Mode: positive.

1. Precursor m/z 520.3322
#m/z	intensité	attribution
87.045	0.08	C4H7O2+
89.060	1.00	C4H9O2+ (*CCOCCO)
90.063	0.05
133.086	0.58	C6H13O3+ (*CCOCCOCCO)
177.112	0.13	C8H17O4+ (*CCOCCOCCOCCO)
443.520	0.03
Annotation: undecaethylene glycol, C22H46O12, [M+NH4]+, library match (level 2). SMILES OCCOCCOCCOCCOCCOCCOCCOCCOCCOCCOCCO. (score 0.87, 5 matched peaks). RT 2.5 min.

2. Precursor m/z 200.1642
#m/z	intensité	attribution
55.055	0.11	C4H7+
55.935	0.12
67.055	0.41	C5H7+
69.070	0.21	C5H9+
71.050	0.27	C4H7O+
81.070	1.00	C6H9+
82.074	0.06
83.086	0.11	C6H11+
85.065	0.54	C5H9O+
88.969	0.13
91.055	0.10	C7H7+
93.070	0.07	C7H9+
95.086	0.79	C7H11+
97.065	0.08	C6H9O+
97.101	0.07	C7H13+
99.081	0.09	C6H11O+
105.070	0.12	C8H9+ loss of C3H13NO2
107.086	0.09	C8H11+ loss of C3H11NO2
109.101	0.08	C8H13+ loss of C3H9NO2
119.086	0.13	C9H11+ loss of C2H11NO2
121.101	0.17	C9H13+ loss of C2H9NO2
123.117	0.15	C9H15+ loss of C2H7NO2
128.143	0.32
128.951	0.68
131.974	0.21
132.969	0.09
135.945	0.14
137.096	0.06	C9H13O+ loss of C2H9NO
137.132	0.08	C10H17+ loss of CH5NO2
146.961	0.29
147.117	0.46	C11H15+ loss of 2 H2O + NH3
148.120	0.09
158.961	0.22
165.127	0.31	C11H17O+ loss of H2O + NH3
176.972	0.08
183.138	0.13	C11H19O2+ loss of NH3
Annotation: Composition C11H22NO2+; not identified further. RT 2.8 min.

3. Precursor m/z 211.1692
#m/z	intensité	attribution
67.055	0.28	C5H7+
69.071	0.27	C5H9+
71.050	0.36	C4H7O+
79.055	0.24	C6H7+
80.948	0.71
81.070	1.00	C6H9+
83.086	0.21	C6H11+
88.076	0.42
91.055	0.21	C7H7+
93.070	0.50	C7H9+
95.086	0.58	C7H11+
97.065	0.31	C6H9O+
97.102	0.21	C7H13+
99.081	0.23	C6H11O+
107.086	0.97	C8H11+
109.065	0.21	C7H9O+
109.101	0.31	C8H13+
111.081	0.30	C7H11O+
119.086	0.26
121.101	0.51	C9H13+ loss of C4H10O2
123.081	0.27	C8H11O+ loss of C5H12O
123.117	0.26	C9H15+ loss of C4H8O2
133.101	0.34	C10H13+ loss of C3H10O2
135.117	0.56	C10H15+ loss of C3H8O2
137.096	0.34	C9H13O+ loss of C4H10O
145.043	0.29
149.060	0.48
149.132	0.39	C11H17+ loss of C2H6O2
151.112	0.27	C10H15O+ loss of C3H8O
153.091	0.28	C9H13O2+ loss of C4H10
159.117	0.38	C12H15+ loss of CH8O2
175.148	0.28	C13H19+ loss of 2 H2O
177.164	0.39
193.122	0.21
193.158	0.26	C13H21O+ loss of H2O
195.138	0.39	C12H19O2+ loss of CH4
Annotation: C13H23O2+; most likely C13H22O2 as [M+H]+. No structure assigned. RT 2.9 min.
Ranked candidates for C13H22O2 [M+H]+: Neryl propionate, CCC(=O)OCC=C(C)CCC=C(C)C, p=16%; prop-2-enyl dec-9-enoate, C=CCCCCCCCC(=O)OCC=C, p=9%; [(2E)-undeca-2,10-dienyl] acetate, C=CCCCCCCC=CCOC(C)=O, p=4%; not listed, p=71%

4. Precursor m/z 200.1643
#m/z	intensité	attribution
55.055	0.11	C4H7+
55.935	0.09
57.071	0.06	C4H9+
67.055	0.43	C5H7+
69.070	0.26	C5H9+
71.050	0.25	C4H7O+
81.070	1.00	C6H9+
82.074	0.09
83.086	0.12	C6H11+
85.065	0.52	C5H9O+
88.969	0.08
91.055	0.10	C7H7+
95.086	0.96	C7H11+
96.089	0.09
97.065	0.10	C6H9O+
99.081	0.12	C6H11O+
105.070	0.12	C8H9+ loss of C3H13NO2
107.086	0.09	C8H11+ loss of C3H11NO2
107.950	0.07
109.101	0.09	C8H13+ loss of C3H9NO2
119.086	0.12	C9H11+ loss of C2H11NO2
121.101	0.13	C9H13+ loss of C2H9NO2
123.117	0.18	C9H15+ loss of C2H7NO2
128.143	0.23
128.951	0.49
131.974	0.13
135.945	0.18
137.132	0.10	C10H17+ loss of CH5NO2
146.961	0.17
147.117	0.51	C11H15+ loss of 2 H2O + NH3
148.120	0.08
158.154	0.06	C9H20NO+ loss of C2H2O
158.961	0.16
165.127	0.38	C11H17O+ loss of H2O + NH3
183.138	0.17	C11H19O2+ loss of NH3
200.164	0.07	C11H22NO2+ precursor
Annotation: Composition C11H22NO2+; not identified further. RT 3.0 min.

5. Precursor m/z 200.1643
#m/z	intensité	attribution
55.055	0.07	C4H7+
55.935	0.05
57.071	0.05	C4H9+
67.055	0.43	C5H7+
69.070	0.23	C5H9+
71.050	0.25	C4H7O+
79.055	0.08	C6H7+
81.070	1.00	C6H9+
82.074	0.08
83.086	0.09	C6H11+
85.065	0.56	C5H9O+
88.969	0.06
91.055	0.11	C7H7+
93.070	0.06	C7H9+
95.086	0.96	C7H11+
96.089	0.05
97.065	0.09	C6H9O+
99.081	0.10	C6H11O+
105.070	0.14	C8H9+ loss of C3H13NO2
107.086	0.08	C8H11+ loss of C3H11NO2
119.086	0.13	C9H11+ loss of C2H11NO2
121.101	0.10	C9H13+ loss of C2H9NO2
123.117	0.17	C9H15+ loss of C2H7NO2
128.143	0.20
128.951	0.30
131.974	0.08
135.945	0.09
137.132	0.08	C10H17+ loss of CH5NO2
146.961	0.09
147.117	0.53	C11H15+ loss of 2 H2O + NH3
148.120	0.10
158.154	0.06	C9H20NO+ loss of C2H2O
158.961	0.09
165.127	0.33	C11H17O+ loss of H2O + NH3
183.138	0.17	C11H19O2+ loss of NH3
200.164	0.06	C11H22NO2+ precursor
Annotation: Composition C11H22NO2+; not identified further. RT 3.2 min.

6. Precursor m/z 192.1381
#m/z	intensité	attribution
57.071	0.03
58.066	0.05	C3H8N+
59.050	0.16	C3H7O+
100.025	0.04
100.076	0.06	C5H10NO+ loss of C7H8
105.070	0.03
107.086	0.05	C8H11+ loss of C4H7NO
107.960	0.05
109.065	0.04	C7H9O+ loss of C5H9N
110.009	0.05
119.049	1.00	C8H7O+ loss of C4H11N
120.053	0.07
128.019	0.40
129.020	0.05
130.017	0.07
133.101	0.07	C10H13+ loss of C2H5NO
135.044	0.10
135.117	0.10	C10H15+ loss of C2H3NO
146.030	0.04
147.117	0.03
170.973	0.05
175.148	0.03
192.138	0.85	C12H18NO+ precursor
Annotation: Composition C12H18NO+; not identified further. RT 3.2 min.

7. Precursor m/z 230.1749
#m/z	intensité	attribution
55.055	0.07	C4H7+
57.071	0.07	C4H9+
67.055	0.09	C5H7+
69.071	0.13	C5H9+
71.050	0.07	C4H7O+
81.070	0.16	C6H9+
83.086	0.22	C6H11+
85.065	0.10	C5H9O+
93.070	0.14	C7H9+
95.086	0.17	C7H11+
97.065	0.07	C6H9O+
97.102	0.11	C7H13+
99.081	0.06	C6H11O+
107.086	0.09	C8H11+
109.102	0.19	C8H13+
111.081	0.05	C7H11O+
119.086	0.05
121.101	0.18	C9H13+
123.117	0.07	C9H15+
133.101	0.05	C10H13+ loss of C2H11NO3
135.117	0.09	C10H15+ loss of C2H9NO3
137.096	0.09
147.117	0.08
149.132	0.33	C11H17+ loss of CH7NO3
150.135	0.06
159.117	0.07	C12H15+ loss of H9NO3
166.159	0.30	C11H20N+ loss of CH2O2 + H2O
167.143	0.10	C11H19O+ loss of CH5NO2
177.127	0.11	C12H17O+ loss of 2 H2O + NH3
194.154	0.11	C12H20NO+ loss of 2 H2O
195.138	0.18	C12H19O2+ loss of H2O + NH3
212.164	1.00	C12H22NO2+ loss of H2O
213.148	0.09	C12H21O3+ loss of NH3
213.168	0.16
213.184	0.07
215.127	0.06
Annotation: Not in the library, but it fragments like Dodecanedioic acid (O=C(O)CCCCCCCCCCC(=O)O) offset by -0.9840 = +HN -O. Ion C12H24NO3+, neutral C12H23NO3. The formula is firmer than the structure. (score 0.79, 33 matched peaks). RT 3.3 min.

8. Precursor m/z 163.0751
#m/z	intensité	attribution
55.055	0.04	C4H7+
57.071	0.10
67.055	0.04
68.889	0.03
79.022	0.05
81.070	0.06	C6H9+ loss of C4H2O2
82.014	0.04
83.086	0.05
84.960	0.05
89.060	0.08
90.086	0.03
91.055	0.03
95.016	0.05
95.050	0.04	C6H7O+ loss of C4H4O
95.086	0.07
100.025	0.31
105.034	1.00	C7H5O+ loss of C3H6O
105.070	0.05	C8H9+ loss of C2H2O2
106.037	0.07
107.086	0.09	C8H11+ loss of C2O2
116.966	0.09
117.070	0.06	C9H9+ loss of CH2O2
118.035	0.10
119.086	0.07	C9H11+ loss of CO2
121.101	0.08
139.982	0.23
140.030	0.07
141.973	0.04
141.978	0.06
147.117	0.06
163.075	0.23	C10H11O2+ precursor
Annotation: Composition C10H11O2+; not identified further. RT 3.3 min.
Ranked candidates for C10H10O2 [M+H]+: Allyl benzoate, C=CCOC(=O)c1ccccc1, p=30%; Benzoylacetone, CC(=O)CC(=O)c1ccccc1, p=4%; not listed, p=66%

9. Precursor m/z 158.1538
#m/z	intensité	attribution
55.935	0.03
57.071	0.09	C4H9+
72.081	0.03	C4H10N+ loss of C5H10O
78.998	0.02
90.977	0.03
97.008	0.05
98.097	0.01
102.092	0.37	C5H12NO+ loss of C4H8
103.095	0.02
106.992	0.10
113.964	0.02
116.107	0.01
125.003	0.11
128.951	0.04
135.945	0.02
146.961	0.01
158.154	1.00	C9H20NO+ precursor
Annotation: Composition C9H20NO+; not identified further. RT 3.4 min.

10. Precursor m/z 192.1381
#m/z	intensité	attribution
59.050	0.14	C3H7O+
100.025	0.04
100.076	0.05	C5H10NO+ loss of C7H8
109.065	0.03
110.009	0.04
119.049	1.00	C8H7O+ loss of C4H11N
120.053	0.07
128.019	0.31
129.020	0.05
130.017	0.04
133.101	0.04	C10H13+ loss of C2H5NO
135.044	0.08
135.117	0.06	C10H15+ loss of C2H3NO
192.138	0.70	C12H18NO+ precursor
Annotation: Composition C12H18NO+; not identified further. Likely class: Benzene and substituted derivatives. RT 3.4 min.

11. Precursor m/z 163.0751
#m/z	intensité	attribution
55.055	0.04
57.071	0.04
79.055	0.03
82.014	0.03
83.061	0.03
84.960	0.03
89.060	0.06
95.050	0.03
100.025	0.27
105.034	1.00	C7H5O+ loss of C3H6O
106.037	0.07
107.049	0.05	C7H7O+ loss of C3H4O
107.086	0.09	C8H11+ loss of C2O2
116.967	0.07
118.035	0.06
121.102	0.06
135.081	0.04
139.982	0.14
140.030	0.09
163.075	0.28	C10H11O2+ precursor
Annotation: C10H11O2+; most likely C10H10O2 as [M+H]+. No structure assigned. RT 3.5 min.
Ranked candidates: Allyl benzoate, C=CCOC(=O)c1ccccc1 as [M+H]+, p=17%; Benzoylacetone, CC(=O)CC(=O)c1ccccc1 as [M+H]+, p=7%; CC(C)C(=O)c1ccc(O)c(O)c1 as [M+H-H2O]+, p=7%; not listed, p=69%

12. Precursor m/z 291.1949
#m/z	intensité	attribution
55.055	0.06	C4H7+
67.055	0.07	C5H7+
69.071	0.12	C5H9+
71.050	0.09	C4H7O+
77.901	0.06
80.948	0.08
81.070	0.26	C6H9+
83.086	0.15	C6H11+
93.070	0.06	C7H9+
95.086	0.24	C7H11+
97.065	0.06	C6H9O+
97.102	0.07	C7H13+
99.081	0.06	C6H11O+
101.060	0.07	C5H9O2+
107.049	0.12	C7H7O+
109.065	0.13	C7H9O+
109.102	0.22	C8H13+
119.086	0.06	C9H11+
121.101	0.14	C9H13+
123.081	0.10	C8H11O+
123.117	0.09	C9H15+
125.096	0.15	C8H13O+
131.086	0.08	C10H11+
137.061	0.06	C8H9O2+
137.096	0.07	C9H13O+
145.101	0.09	C11H13+
149.096	0.20	C10H13O+
161.096	0.08	C11H13O+
173.132	0.12	C13H17+
189.112	0.06
193.159	0.06	C13H21O+ loss of C5H6O2
219.138	0.14	C14H19O2+ loss of C4H8O
273.185	0.24	C18H25O2+ loss of H2O
274.188	0.09
274.217	0.09
291.195	1.00	C18H27O3+ precursor
Annotation: Composition C18H27O3+; not identified further. RT 3.5 min.

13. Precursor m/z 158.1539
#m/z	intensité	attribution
55.935	0.01
57.071	0.08	C4H9+
72.081	0.02	C4H10N+ loss of C5H10O
78.998	0.01
90.977	0.02
97.008	0.04
102.092	0.38	C5H12NO+ loss of C4H8
103.095	0.02
106.992	0.07
113.964	0.02
125.003	0.07
128.951	0.02
135.945	0.01
158.154	1.00	C9H20NO+ precursor
Annotation: Composition C9H20NO+; not identified further. RT 3.6 min.

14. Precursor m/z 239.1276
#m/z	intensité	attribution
57.034	0.06	C3H5O+
57.071	0.08	C4H9+
59.050	0.58	C3H7O+
67.055	0.05	C5H7+
69.070	0.09	C5H9+
71.050	0.08	C4H7O+
81.070	0.12	C6H9+
83.086	0.05	C6H11+
85.065	0.07	C5H9O+
93.070	0.05	C7H9+
95.050	0.08	C6H7O+
95.086	0.14	C7H11+
97.065	0.11	C6H9O+
99.081	0.04	C6H11O+
100.112	0.08
105.034	1.00	C7H5O+
105.070	0.04	C8H9+
106.037	0.12
107.086	0.10	C8H11+
109.101	0.07	C8H13+
111.081	0.06	C7H11O+
113.060	0.05	C6H9O2+
119.086	0.05	C9H11+
121.101	0.18	C9H13+
123.081	0.33	C8H11O+
123.117	0.06	C9H15+
135.117	0.07	C10H15+
139.075	0.04	C8H11O2+
147.116	0.05	C11H15+ loss of C2H4O4
163.075	0.87	C10H11O2+ loss of C3H8O2
163.111	0.08	C11H15O+ loss of C2H4O3
164.079	0.10
203.143	0.04
221.153	0.07
223.133	0.05
223.169	0.12
Annotation: C13H19O4+; most likely C13H18O4 as [M+H]+. No structure assigned. Likely class: Benzene and substituted derivatives. RT 3.7 min.

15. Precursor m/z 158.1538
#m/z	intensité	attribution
57.071	0.09	C4H9+
72.081	0.01
90.977	0.02
97.008	0.02
102.092	0.39	C5H12NO+ loss of C4H8
103.095	0.02
106.992	0.04
125.003	0.05
128.951	0.01
158.154	1.00	C9H20NO+ precursor
Annotation: Composition C9H20NO+; not identified further. RT 3.7 min.

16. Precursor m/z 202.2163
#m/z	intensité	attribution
55.055	0.01	C4H7+
57.071	0.07	C4H9+
57.072	0.01
58.066	0.02	C3H8N+
62.061	0.10	C2H8NO+
67.055	0.01	C5H7+
69.070	0.02	C5H9+
71.086	0.03	C5H11+
81.070	0.02	C6H9+
83.086	0.03	C6H11+
84.960	0.01
85.102	0.03	C6H13+
86.097	0.01	C5H12N+
95.086	0.03	C7H11+
97.102	0.03	C7H13+
105.070	0.02
107.086	0.01
109.102	0.04	C8H13+ loss of C4H15NO
123.080	0.01
123.117	0.02
125.006	0.01
128.143	0.10	C8H18N+ loss of C4H10O
129.147	0.02
132.969	0.02
133.101	0.01
139.982	0.01
143.086	0.01
143.996	0.01
147.117	0.02
158.154	0.01	C9H20NO+ loss of C3H8
167.143	0.01
184.206	0.08	C12H26N+ loss of H2O
185.096	0.01
185.153	0.02
185.209	0.02
202.216	1.00	C12H28NO+ precursor
Annotation: C12H28NO+; most likely C12H27NO as [M+H]+. No structure assigned. RT 3.7 min.

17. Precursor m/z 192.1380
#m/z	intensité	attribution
100.076	0.08	C5H10NO+ loss of C7H8
109.065	0.04	C7H9O+ loss of C5H9N
119.049	1.00	C8H7O+ loss of C4H11N
120.053	0.09
128.019	0.16
135.117	0.03
192.138	0.73	C12H18NO+ precursor
Annotation: Composition C12H18NO+; not identified further. Likely class: Benzene and substituted derivatives. RT 3.8 min.

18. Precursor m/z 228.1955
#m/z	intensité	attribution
55.055	0.18	C4H7+
67.055	0.29	C5H7+
69.070	0.20	C5H9+
71.050	0.05	C4H7O+
79.055	0.05	C6H7+
81.070	0.43	C6H9+
83.086	0.40	C6H11+
85.065	0.06	C5H9O+
91.055	0.05	C7H7+
93.070	0.12	C7H9+
95.086	1.00	C7H11+
96.089	0.08
97.065	0.09	C6H9O+
97.101	0.26	C7H13+
105.070	0.06	C8H9+
107.086	0.07	C8H11+
109.101	0.61	C8H13+
110.105	0.05
111.081	0.11	C7H11O+
119.086	0.18	C9H11+
121.101	0.05	C9H13+
123.080	0.05	C8H11O+
123.117	0.08	C9H15+
133.101	0.22	C10H13+ loss of C3H13NO2
135.117	0.07	C10H15+ loss of C3H11NO2
137.096	0.08
147.117	0.12	C11H15+ loss of C2H11NO2
149.132	0.07	C11H17+ loss of C2H9NO2
151.148	0.10	C11H19+ loss of C2H7NO2
175.148	0.60	C13H19+ loss of 2 H2O + NH3
176.151	0.10
193.158	0.23	C13H21O+ loss of H2O + NH3
194.162	0.04
211.169	0.08	C13H23O2+ loss of NH3
212.065	0.08
228.195	0.10	C13H26NO2+ precursor
Annotation: Composition C13H26NO2+; not identified further. RT 3.9 min.

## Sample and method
Instrument: Q Exactive
Run details: run type: blank
Dataset: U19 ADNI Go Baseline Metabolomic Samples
